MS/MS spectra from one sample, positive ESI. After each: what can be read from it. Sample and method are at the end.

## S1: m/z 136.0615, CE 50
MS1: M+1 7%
45.9298:75 94.0403:78[C4H4N3+ (CH2N2 lost)] 119.0350:89[C5H3N4+ (NH3 lost)] 136.0617:999[precursor]
What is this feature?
The ion is C5H6N5+. Observed at 12.8 min.

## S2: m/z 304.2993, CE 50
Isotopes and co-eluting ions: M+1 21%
58.0650:368[C3H8N+] 91.0541:999[C7H7+] 212.2372:245[C14H30N+ (C7H8 lost)] 304.2997:588[precursor]
What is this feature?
Benzododecinium, CCCCCCCCCCCC[N+](C)(C)Cc1ccccc1 or a close isomer (C21H38N, [M]+). Observed at 12.9 min.
Chance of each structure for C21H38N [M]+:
- Benzododecinium, CCCCCCCCCCCC[N+](C)(C)Cc1ccccc1 (97%)
- none of these (3%)

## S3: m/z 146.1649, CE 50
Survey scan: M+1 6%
58.0650:96[C3H8N+ (C4H12N2 lost)] 72.0807:999[C4H10N+ (piece *CCCCN)] 75.0915:47[C3H11N2+ (C4H9N lost)] 84.0809:70 112.1120:172 129.1385:74[C7H17N2+ (NH3 lost)] 146.1650:79[precursor]
Which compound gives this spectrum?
Putatively spermidine (C7H19N3, [M+H]+): NCCCCNCCCN. Observed at 12.8 min.

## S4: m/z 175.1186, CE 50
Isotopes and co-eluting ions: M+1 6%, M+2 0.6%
60.0555:360 70.0650:999[C4H8N+] 72.0809:47[C4H10N+] 116.0705:236[C5H10NO2+ (piece *CCCC(N)C(=O)O)] 130.0975:111[C5H12N3O+ (CH3NO lost)] 158.0926:64[C6H12N3O2+ (NH3 lost)] 175.1186:297[precursor]
What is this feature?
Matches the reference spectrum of Arginine. Formula C6H14N4O2, ion [M+H]+, structure N=C(N)NCCCC(N)C(=O)O. Observed at 12.8 min.

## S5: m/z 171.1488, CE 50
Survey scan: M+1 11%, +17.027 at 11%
46.0652:999[C2H8N+] 55.0541:589[C4H7+] 72.0446:906[C3H6NO+ (C6H13N lost)] 89.0711:715[C3H9N2O+ (C6H10 lost)] 103.0636:235 141.1467:238 171.1493:782[precursor]
Best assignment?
C9H18N2O, seen as [M+H]+; assigned to 3-Cyclohexyl-1,1-dimethylurea, CN(C)C(=O)NC1CCCCC1. Likely class: Organic carbonic acids and derivatives. Observed at 12.8 min.
Chance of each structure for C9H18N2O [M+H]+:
- 3-Cyclohexyl-1,1-dimethylurea, CN(C)C(=O)NC1CCCCC1 (90%)
- none of these (10%)

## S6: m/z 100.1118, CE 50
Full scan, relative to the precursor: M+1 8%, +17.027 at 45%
40.0672:51 55.0542:233[C4H7+ (C2H7N lost)] 59.9030:62 83.0852:133[C6H11+ (NH3 lost)] 100.1119:999[precursor]
Which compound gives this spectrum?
The ion is C6H14N+. Likely class: Organonitrogen compounds. Observed at 12.9 min.

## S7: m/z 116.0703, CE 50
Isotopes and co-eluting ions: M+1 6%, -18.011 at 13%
44.0494:78[C2H6N+ (C3H4O2 lost)] 53.9568:68 70.0651:999[C4H8N+ (CH2O2 lost)] 72.0810:236[C4H10N+ (CO2 lost)] 98.0959:76 116.0707:293[precursor]
Best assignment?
The ion is C5H10NO2+. Likely class: Carboxylic acids and derivatives. May be an in-source fragment. Observed at 12.8 min.

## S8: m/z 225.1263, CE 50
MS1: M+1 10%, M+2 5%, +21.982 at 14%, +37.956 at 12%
58.0650:999[C3H8N+] 96.1073:149 168.0691:633[C5H14NO3S+ (C3H7N lost)] 225.1280:477[precursor]
Which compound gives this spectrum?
The ion is C8H21N2O3S+. Observed at 12.9 min.

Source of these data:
Organism or sample type: Homo sapiens (uninfected)
Instrument: Thermo Orbitrap Exploris 240
This injection: material: red blood cells; treatment: vehicle (DMSO); health: uninfected; time: 12 h; chromatography: HILIC; Atlantis Premier BEH Z-HILIC (100 x 2.1mm, 1.7um)
Study: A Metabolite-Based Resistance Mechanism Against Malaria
